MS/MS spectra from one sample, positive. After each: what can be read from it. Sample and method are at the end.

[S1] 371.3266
++ 10-50%: 269.2665 / 371.3274 [C21H43N2O3+ precursor]
+++ above 50% of base peak: 268.2628 [C17H34NO+]
Assignment: The ion is C21H43N2O3+. Eluted at 324 s.

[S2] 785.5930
+ below 10%: 785.6006 / 374.2799 / 221.1513 [C14H21O2+] / 783.3413 / 783.5804 / 163.1517 / 243.2074 / 768.5807 / 395.2145 / 393.3052 / 253.1086 / 135.1141
++ 10-50%: 358.2840 / 373.2763 / 339.2689 / 355.2632 [C24H35O2+] / 375.2879 [C24H39O3+]
+++ above 50% of base peak: 357.2785 [C24H37O2+]
Assignment: The ion is C48H81O8+. Eluted at 330 s.
Possible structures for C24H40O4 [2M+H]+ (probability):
- Deoxycholic acid, CC(CCC(=O)O)C1CCC2C3CCC4CC(O)CCC4(C)C3CC(O)C12C, p=30%
- ChenoDeoxyCholic acid, CC(CCC(=O)O)C1CCC2C3C(O)CC4CC(O)CCC4(C)C3CCC12C, p=13%
- Hyodeoxycholic acid, CC(CCC(=O)O)C1CCC2C3CC(O)C4CC(O)CCC4(C)C3CCC12C, p=5%
- CC(CCC(=O)O)C1CCC2C3CCC4CC(O)CCC4(C)C3C(O)CC12C, p=4%
- 1beta,3alpha-Dihydroxy-5beta-cholan-24-oic Acid, CC(CCC(=O)O)C1CCC2C3CCC4CC(O)CC(O)C4(C)C3CCC12C, p=3%
- not listed, p=45%

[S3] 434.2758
+ below 10%: 195.1745 / 235.2073 / 109.0997 [C8H13+] / 375.2194 / 107.0840 [C8H11+] / 178.1682 / 317.2112 / 300.8885
++ 10-50%: 135.1168 [C10H15+] / 121.1012 [C9H13+] / 237.1830 [C15H25O2+] / 358.2277 / 95.0838 / 295.2250 [C18H31O3+] / 298.2064
+++ above 50% of base peak: 177.1624 [C13H21+] / 297.2054 [C17H29O4+] / 357.2243 [C19H33O6+ loss of C2H7NO2]
Assignment: Likely formula C21H36O8 ([M+NH4]+, ion C21H40NO8+). Class: Carboxylic acids and derivatives. Eluted at 348 s.
Possible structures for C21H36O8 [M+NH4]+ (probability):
- [7-acetyloxy-4,4-bis(3-acetyloxypropyl)heptyl] acetate, CC(=O)OCCCC(CCCOC(C)=O)(CCCOC(C)=O)CCCOC(C)=O, p=7%
- [(2S,3S,4R)-2,3,4-triacetyloxytridecyl] acetate, CCCCCCCCCC(OC(C)=O)C(OC(C)=O)C(COC(C)=O)OC(C)=O, p=5%
- not listed, p=88%

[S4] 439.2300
+ below 10%: 121.1004 [C9H13+] / 177.1613 / 380.2122 / 437.2471 / 320.1968 [C19H28O4+•] / 95.0847 [C7H11+] / 93.0691 [C7H9+] / 135.1156 [C10H15+] / 81.0687 [C6H9+] / 107.0834 / 259.1668 [C15H24NaO2+] / 109.1000 [C8H13+] / 377.2330 / 149.1337 / 317.2049 [C18H30NaO3+]
++ 10-50%: 379.2101 [C21H31O6+ loss of H5NaO2] / 319.1864 [C17H28NaO4+]
+++ above 50% of base peak: 439.2303 [C21H36NaO8+ precursor]
Assignment: Likely formula C21H36O8 ([M+Na]+, ion C21H36NaO8+). Class: Carboxylic acids and derivatives. Eluted at 349 s.

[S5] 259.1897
+ below 10%: 130.0573 / 203.1253 / 186.1229 / 259.1880 [C14H27O4+ precursor] / 83.0477 [C5H7O+] / 129.0336 / 148.0703 / 101.0932 / 113.0522
++ 10-50%: 147.0632 / 101.0579 / 111.0438 [C6H7O2+]
+++ above 50% of base peak: 129.0542 [C6H9O3+] / 185.1165 [C10H17O3+ from *C(=O)CCCCC(=O)OCCCC]
Assignment: [M+H]+, C14H26O4, CCCCOC(=O)CCCCC(=O)OCCCC, dibutyladipate [level 2]. Eluted at 373 s.

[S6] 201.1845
+ below 10%: 83.0846 [C6H11+] / 97.0994 / 145.1221 [C8H17O2+ loss of C4H8] / 117.0892 / 163.1462 / 131.1054 [C7H15O2+ loss of C5H10] / 121.0832 / 121.1021 / 125.0954 / 111.0815 / 101.0611 / 83.0480 [C5H7O+] / 159.1372 [C9H19O2+ loss of C3H6] / 81.0684 [C6H9+] / 95.0850 [C7H11+]
++ 10-50%: 89.0591 / 103.0750 [C5H11O2+ loss of C7H14]
+++ above 50% of base peak: 201.1846 [C12H25O2+ precursor]
Assignment: The ion is C12H25O2+. Class: Fatty Acyls. Eluted at 381 s.

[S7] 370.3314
+ below 10%: 107.0882 / 310.2812 / 352.3220 / 353.3216
++ 10-50%: 88.0746 [C4H10NO+] / 309.2783 [C20H37O2+ loss of C2H7NO]
+++ above 50% of base peak: 370.3311 [C22H44NO3+ precursor] / 106.0853 [C4H12NO2+]
Assignment: Level 3: C22H43NO3 | [M+H]+ | FA 18:1 amide of diethanolamine or isomer. Double-bond position and branching are not determined. Eluted at 411 s.

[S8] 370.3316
+ below 10%: 352.3226 / 107.0888 / 310.2811 / 353.3231 / 89.0780
++ 10-50%: 88.0748 [C4H10NO+] / 309.2781 [C20H37O2+ loss of C2H7NO]
+++ above 50% of base peak: 370.3312 [C22H44NO3+ precursor] / 106.0851 [C4H12NO2+]
Assignment: [M+H]+ of C22H43NO3. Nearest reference: FA 18:1 amide of diethanolamine; the fit is partial. Eluted at 411 s.

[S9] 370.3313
+ below 10%: 352.3206 [C22H42NO2+ loss of H2O] / 107.0875 / 310.2803 / 81.0691 / 121.0963 / 95.0844 / 83.0840 / 109.0984 / 311.2828 / 89.0766 / 353.3197
++ 10-50%: 88.0748 [C4H10NO+] / 309.2792
+++ above 50% of base peak: 106.0853 [C4H12NO2+] / 370.3311 [C22H44NO3+ precursor]
Assignment: Level 3: C22H43NO3 | [M+H]+ | FA 18:1 amide of diethanolamine or isomer. Double-bond position and branching are not determined. Eluted at 412 s.

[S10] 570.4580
+ below 10%: 271.2603 [C17H35O2+] / 371.2269 [C16H35O9+] / 85.0995 / 315.2886 / 555.4365 / 221.1368 [C10H21O5+] / 183.2097 [C13H27+] / 99.1159 [C7H15+] / 265.1642 [C12H25O6+] / 90.0618 / 227.2351 / 283.1739
++ 10-50%: 89.0588 [C4H9O2+] / 133.0851 [C6H13O3+] / 554.4331 / 177.1112 [C8H17O4+]
+++ above 50% of base peak: 570.4573 [C29H64NO9+ precursor] / 553.4310 [C29H61O9+ loss of NH3]
Assignment: Likely formula C29H60O9 ([M+NH4]+, ion C29H64NO9+). Eluted at 418 s.
Possible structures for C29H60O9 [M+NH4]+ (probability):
- CCCCCCCCCCCCCOCCOCCOCCOCCOCCOCCOCCOCCO, p=33%
- CC(C)CCCCCCCCCCOCCOCCOCCOCCOCCOCCOCCOCCO, p=7%
- not listed, p=60%

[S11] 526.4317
+ below 10%: 271.2632 [C17H35O2+] / 315.2860 / 511.4122 / 85.1009 [C6H13+] / 221.1373 / 465.3788 / 117.0904 / 328.2066 / 134.0885 / 183.2098 / 227.2379
++ 10-50%: 133.0849 / 89.0584 / 510.4078 / 327.2004 [C14H31O8+] / 177.1108
+++ above 50% of base peak: 509.4047 [C27H57O8+ loss of NH3] / 526.4316 [C27H60NO8+ precursor]
Assignment: Likely formula C27H56O8 ([M+NH4]+, ion C27H60NO8+). Eluted at 420 s.
Possible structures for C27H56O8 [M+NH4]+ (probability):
- CCCCCCCCCCCCCOCCOCCOCCOCCOCCOCCOCCO, p=23%
- CC(C)CCCCCCCCCCOCCOCCOCCOCCOCCOCCOCCO, p=16%
- not listed, p=61%

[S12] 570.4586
+ below 10%: 85.1001 [C6H13+] / 371.2260 [C16H35O9+] / 271.2637 / 315.2881 / 113.1303 / 555.4380 / 117.0919 / 509.4120 / 221.1382 [C10H21O5+] / 183.2087 [C13H27+] / 372.2349 / 111.1176
++ 10-50%: 89.0586 [C4H9O2+] / 133.0847 [C6H13O3+] / 554.4316 / 177.1119 [C8H17O4+]
+++ above 50% of base peak: 570.4581 [C29H64NO9+ precursor] / 553.4304 [C29H61O9+ loss of NH3]
Assignment: Likely formula C29H60O9 ([M+NH4]+, ion C29H64NO9+). Eluted at 420 s.
Possible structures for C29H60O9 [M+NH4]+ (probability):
- CCCCCCCCCCCCCOCCOCCOCCOCCOCCOCCOCCOCCO, p=33%
- CC(C)CCCCCCCCCCOCCOCCOCCOCCOCCOCCOCCOCCO, p=7%
- not listed, p=60%

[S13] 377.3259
+ below 10%: 134.0883 / 85.0992 / 127.1465 [C9H19+] / 227.1954 / 107.0675 / 90.0621 / 183.2099 [C13H27+] / 185.1870 / 227.2372 / 151.0939 / 170.1261 / 271.2613
++ 10-50%: 133.0849 / 177.1123 / 99.1155 [C7H15+]
+++ above 50% of base peak: 195.1227 [C8H19O5+] / 377.3255 [C21H45O5+ precursor] / 89.0587
Assignment: Likely formula C21H44O5 ([M+H]+, ion C21H45O5+). Eluted at 424 s.
Possible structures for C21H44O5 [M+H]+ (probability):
- 2-[2-[2-(2-tridecoxyethoxy)ethoxy]ethoxy]ethanol, CCCCCCCCCCCCCOCCOCCOCCOCCO, p=43%
- 2-[2-[2-[2-(11-methyldodecoxy)ethoxy]ethoxy]ethoxy]ethanol, CC(C)CCCCCCCCCCOCCOCCOCCOCCO, p=5%
- not listed, p=52%

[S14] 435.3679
+ below 10%: 197.2268 / 98.9830 / 99.1156 [C7H15+] / 329.3076 / 85.0994 / 285.2751 / 240.1521 / 377.2635 / 90.0610 / 151.0957 [C6H15O4+] / 141.1617 / 195.1203 / 127.1483 [C9H19+]
++ 10-50%: 177.1106
+++ above 50% of base peak: 435.3673 [C24H51O6+ precursor] / 89.0585 / 133.0846 / 239.1483 [C10H23O6+]
Assignment: Likely formula C24H50O6 ([M+H]+, ion C24H51O6+). Eluted at 441 s.
Possible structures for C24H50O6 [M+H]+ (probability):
- CCCCCCCCCCCCCCOCCOCCOCCOCCOCCO, p=47%
- not listed, p=53%

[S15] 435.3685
+ below 10%: 151.0946 [C6H15O4+] / 377.2625 / 197.2242 [C14H29+] / 241.2504 / 375.2795 / 97.1021 / 141.1618 / 99.1156 [C7H15+] / 111.1155 [C8H15+]
++ 10-50%: 177.1118 / 98.9838 / 285.2809 / 85.1009 [C6H13+] / 127.1473 [C9H19+]
+++ above 50% of base peak: 435.3674 [C24H51O6+ precursor] / 89.0585 / 133.0846 / 239.1482 [C10H23O6+]
Assignment: Level 3: related to the [M+H]+ ion of Laureth-5, CCCCCCCCCCCCOCCOCCOCCOCCOCCO, with +C2H4 (+28.0313 Da). That gives C24H50O6 ([M+H]+). Most simply C2H4 more (chain two carbons longer, or two methyls), position undetermined. The formula is firmer than the structure. Eluted at 442 s.

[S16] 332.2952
+ below 10%: 330.3320 / 91.0535 [C7H7+] / 240.2679 [C16H34N+ loss of C6H4O] / 312.3271 / 228.2317 [C14H30NO+] / 282.3108 / 123.1158 [C9H15+] / 106.0724 / 294.3084 / 282.2611 / 313.3350 / 81.0697 [C6H9+] / 95.0846 [C7H11+] / 77.0367 / 112.1178
++ 10-50%: 122.0954 [C8H12N+] / 105.0690 [C8H9+]
+++ above 50% of base peak: 332.2949 [C22H38NO+ precursor]
Assignment: Likely formula C22H37NO ([M+H]+, ion C22H38NO+). Eluted at 453 s.
Possible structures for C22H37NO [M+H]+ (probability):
- phenylethylamide 331, CCCCCCCCCCCCCC(=O)NCCc1ccccc1, p=30%
- not listed, p=70%

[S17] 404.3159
+ below 10%: 121.0808 / 95.0858 [C7H11+] / 283.2647 / 133.0891 / 377.3251 / 137.1324 / 109.0996 [C8H13+] / 239.2383 / 134.0829 / 104.0545 / 89.0581 / 283.2303 / 85.1002 [C6H13+] / 186.1210 / 195.1261
++ 10-50%: 404.3186
+++ above 50% of base peak: 166.0848 [C9H12NO2+] / 120.0794 [C8H10N+]
Assignment: Phe-C16:0, C25H41NO3, [M+H]+, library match (level 2). SMILES CCCCCCCCCCCCCCCC(=O)NC(Cc1ccccc1)C(=O)O Ambiguous: FA 16:0 amide of phenylalanine fits too. Eluted at 453 s.

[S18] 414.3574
+ below 10%: 170.1539 [C10H20NO+] / 227.2025 / 412.3891 / 88.0757 [C4H10NO+] / 156.1396 / 171.1338 / 298.2731 [C18H36NO2+] / 288.2441 / 227.1755 / 291.2659 / 395.3307 / 387.2897 / 390.1071 / 242.2044
++ 10-50%: 215.1845 / 270.2414 [C16H32NO2+] / 232.1830
+++ above 50% of base peak: 214.1786 [C12H24NO2+]
Assignment: The ion is C24H48NO4+. Eluted at 456 s.

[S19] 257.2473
+ below 10%: 117.0899 [C6H13O2+] / 97.1001 [C7H13+] / 85.0998 [C6H13+] / 83.0856 [C6H11+] / 111.1159 [C8H15+] / 135.1157 [C10H15+] / 187.1670 [C11H23O2+ loss of C5H10] / 237.2204 / 97.0630 / 159.1368 [C9H19O2+ loss of C7H14] / 163.1449 / 239.1472 / 173.1511 / 129.0290 / 149.1288
++ 10-50%: 103.0751 [C5H11O2+] / 89.0585
+++ above 50% of base peak: 257.2474 [C16H33O2+ precursor]
Assignment: The ion is C16H33O2+. Eluted at 458 s.
Possible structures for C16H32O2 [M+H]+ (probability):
- Methyl pentadecanoate, CCCCCCCCCCCCCCC(=O)OC, p=30%
- Ethyl myristate, CCCCCCCCCCCCCC(=O)OCC, p=6%
- 9,13-dimethyltetradecanoic acid, CC(C)CCCC(C)CCCCCCCC(=O)O, p=5%
- Palmitic acid, CCCCCCCCCCCCCCCC(=O)O, p=4%
- not listed, p=55%

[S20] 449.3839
+ below 10%: 183.1723 [C12H23O+] / 195.1216 [C8H19O5+] / 127.1476 [C9H19+] / 107.0682 / 240.1545 / 361.3314 / 255.2675 [C17H35O+]
++ 10-50%: 177.1119 / 283.2620 / 85.1010 [C6H13+] / 299.2995 / 405.3566 [C23H49O5+ loss of C2H4O] / 343.3159 / 151.0966
+++ above 50% of base peak: 239.1479 [C10H23O6+] / 449.3840 [C25H53O6+ precursor] / 89.0586 / 133.0852
Assignment: The ion is C25H53O6+. Eluted at 462 s.

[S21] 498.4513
+ below 10%: 243.2168 / 200.1985 [C12H26NO+] / 482.4552 / 463.4358 / 496.3381
++ 10-50%: 462.4311 / 481.4464 / 242.2143 / 281.2673 / 311.2935 [C20H39O2+] / 262.2507 [C18H32N+] / 263.2381 / 183.1767 / 298.2677 / 299.2747 / 495.3321
+++ above 50% of base peak: 480.4412 [C30H58NO3+ loss of H2O] / 280.2629 [C18H34NO+]
Assignment: The ion is C30H60NO4+. Eluted at 475 s.

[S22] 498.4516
+ below 10%: 312.3013 / 89.0588 / 252.2684 [C17H34N+] / 425.2900 / 95.0850 [C7H11+] / 200.1989 [C12H26NO+] / 482.4529 / 87.0426 [C4H7O2+]
++ 10-50%: 462.4283 [C30H56NO2+ loss of 2 H2O] / 481.4420 / 242.2126 / 298.2725 [C18H36NO2+] / 311.2944 [C20H39O2+] / 281.2653 / 263.2368 [C18H31O+] / 463.4322
+++ above 50% of base peak: 480.4409 [C30H58NO3+ loss of H2O] / 280.2628 [C18H34NO+]
Assignment: The ion is C30H60NO4+. Eluted at 476 s.

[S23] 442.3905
+ below 10%: 260.2231 / 199.1687 [C12H23O2+] / 227.1990 [C14H27O2+] / 288.2555 / 106.0867 / 298.2731 [C18H36NO2+] / 289.2569 / 425.3795 / 214.1877 / 88.0750 / 198.1771 / 311.2927 / 107.0833
++ 10-50%: 442.3893 [C26H52NO4+ precursor] / 271.2427 / 243.2101 [C18H27+]
+++ above 50% of base peak: 242.2114 [C14H28NO2+] / 270.2403 [C16H32NO2+]
Assignment: Likely formula C26H51NO4 ([M+H]+, ion C26H52NO4+). Eluted at 485 s.

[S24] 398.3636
+ below 10%: 132.0782 / 311.2950 / 173.1269 / 156.0399 / 378.3828 / 123.1162 [C9H15+] / 182.1020 / 224.2019 / 97.1009 [C7H13+] / 177.1643 / 338.3377 [C22H44NO+ loss of C2H4O2] / 292.2589
++ 10-50%: 398.3629 [C24H48NO3+ precursor] / 352.3666 / 109.1045 / 133.1064
+++ above 50% of base peak: 132.1005 [C6H14NO2+] / 86.0949 [C5H12N+]
Assignment: Likely formula C24H47NO3 ([M+H]+, ion C24H48NO3+). Eluted at 486 s.
Possible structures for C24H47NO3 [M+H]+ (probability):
- 4-methyl-2-(octadecanoylamino)pentanoic acid, CCCCCCCCCCCCCCCCCC(=O)NC(CC(C)C)C(=O)O, p=30%
- not listed, p=70%

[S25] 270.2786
+ below 10%: 84.0805 [C5H10N+] / 253.2802 / 85.1003 [C6H13+] / 83.0831 / 183.2099 [C13H27+ loss of C4H9NO] / 107.0838 / 268.7321 / 252.2669 [C17H34N+ loss of H2O] / 230.1385
+++ above 50% of base peak: 270.2788 [C17H36NO+ precursor]
Assignment: The ion is C17H36NO+. Eluted at 489 s.
Possible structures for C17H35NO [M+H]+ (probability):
- 2-methyl-1-piperidin-2-ylundecan-2-ol, CCCCCCCCCC(C)(O)CC1CCCCN1, p=13%
- 1-aminoheptadec-3-en-2-ol, CCCCCCCCCCCCCC=CC(O)CN, p=4%
- not listed, p=83%

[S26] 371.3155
+ below 10%: 352.3564 / 101.0582 [C5H9O2+] / 113.1309 / 130.0571 / 355.0713 / 369.3147 / 131.0574 / 260.1928 / 112.0474 / 259.1893 [C14H27O4+] / 369.3730 / 148.0635 / 369.4467 / 102.0602
++ 10-50%: 111.0428 [C6H7O2+] / 241.1791 [C14H25O3+]
+++ above 50% of base peak: 129.0534 [C6H9O3+] / 147.0645 [C6H11O4+]
Assignment: Formula C22H42O4, ion [M+H]+. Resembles Di(2-ethylhexyl) adipate (CCCCC(CC)COC(=O)CCCCC(=O)OCC(CC)CCCC) but not peak for peak; possibly an isomer. Eluted at 501 s.

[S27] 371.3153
+ below 10%: 130.0580 / 241.1805 / 259.1902 [C14H27O4+] / 113.1290 / 83.0474 / 148.0672 / 260.1981 / 369.3194 / 112.0460 / 355.0745
++ 10-50%: 147.0635 [C6H11O4+] / 111.0431 [C6H7O2+] / 101.0583 [C5H9O2+]
+++ above 50% of base peak: 129.0535 [C6H9O3+]
Assignment: [M+H]+ of C22H42O4. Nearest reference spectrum Di(2-ethylhexyl) adipate, CCCCC(CC)COC(=O)CCCCC(=O)OCC(CC)CCCC; the fit is partial, so an isomer is as likely. Eluted at 502 s.

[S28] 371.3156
+ below 10%: 113.1310 / 130.0574 / 148.0686 / 83.0489 / 371.3196
++ 10-50%: 111.0425 [C6H7O2+] / 101.0591 [C5H9O2+] / 241.1801 / 259.1928
+++ above 50% of base peak: 129.0539 [C6H9O3+] / 147.0645 [C6H11O4+]
Assignment: [M+H]+, C22H42O4, CCCCC(CC)COC(=O)CCCCC(=O)OCC(CC)CCCC, Di(2-ethylhexyl) adipate [level 2] Stereochemistry is not determined. Eluted at 504 s.

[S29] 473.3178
+ below 10%: 471.3332 / 173.0350 [C7H10O3P+] / 250.0674 / 291.3028 [C21H39+] / 97.1027 / 147.1212 / 411.3445 / 81.0715 / 295.8249 / 98.9825
++ 10-50%: 249.0654 [C13H14O3P+] / 418.2601 / 362.1924 / 306.1341
+++ above 50% of base peak: 473.3167 [C29H46O3P+ precursor] / 361.1920 [C21H30O3P+] / 417.2541 [C25H38O3P+ loss of C4H8] / 305.1295 [C17H22O3P+]
Assignment: Likely formula C29H45O3P ([M+H]+, ion C29H46O3P+). Eluted at 505 s.
Possible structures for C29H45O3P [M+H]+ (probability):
- CC(C)(C)c1ccc(OP(C)(=O)Oc2ccc(C(C)(C)C)cc2C(C)(C)C)c(C(C)(C)C)c1, p=25%
- bis(2,4-ditert-butylphenyl) methyl phosphite, COP(Oc1ccc(C(C)(C)C)cc1C(C)(C)C)Oc1ccc(C(C)(C)C)cc1C(C)(C)C, p=14%
- Cc1cc(C(C)(C)C)c(OP(O)Oc2ccc(C(C)(C)C)cc2C(C)(C)C)c(C(C)(C)C)c1, p=11%
- not listed, p=50%

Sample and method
Organism or sample type: Homo sapiens
Instrument: maXis impact HD
Study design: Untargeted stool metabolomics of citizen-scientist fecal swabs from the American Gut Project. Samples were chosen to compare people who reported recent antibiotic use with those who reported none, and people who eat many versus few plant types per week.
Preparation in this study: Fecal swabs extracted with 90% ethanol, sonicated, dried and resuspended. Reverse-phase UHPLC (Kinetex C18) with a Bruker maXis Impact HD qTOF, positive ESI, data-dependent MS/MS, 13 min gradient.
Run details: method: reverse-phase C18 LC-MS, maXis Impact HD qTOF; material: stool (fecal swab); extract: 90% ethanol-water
Project: American Gut Phase 1 - Metabolomics
Keywords: human, stool, fecal, metabolome
MassIVE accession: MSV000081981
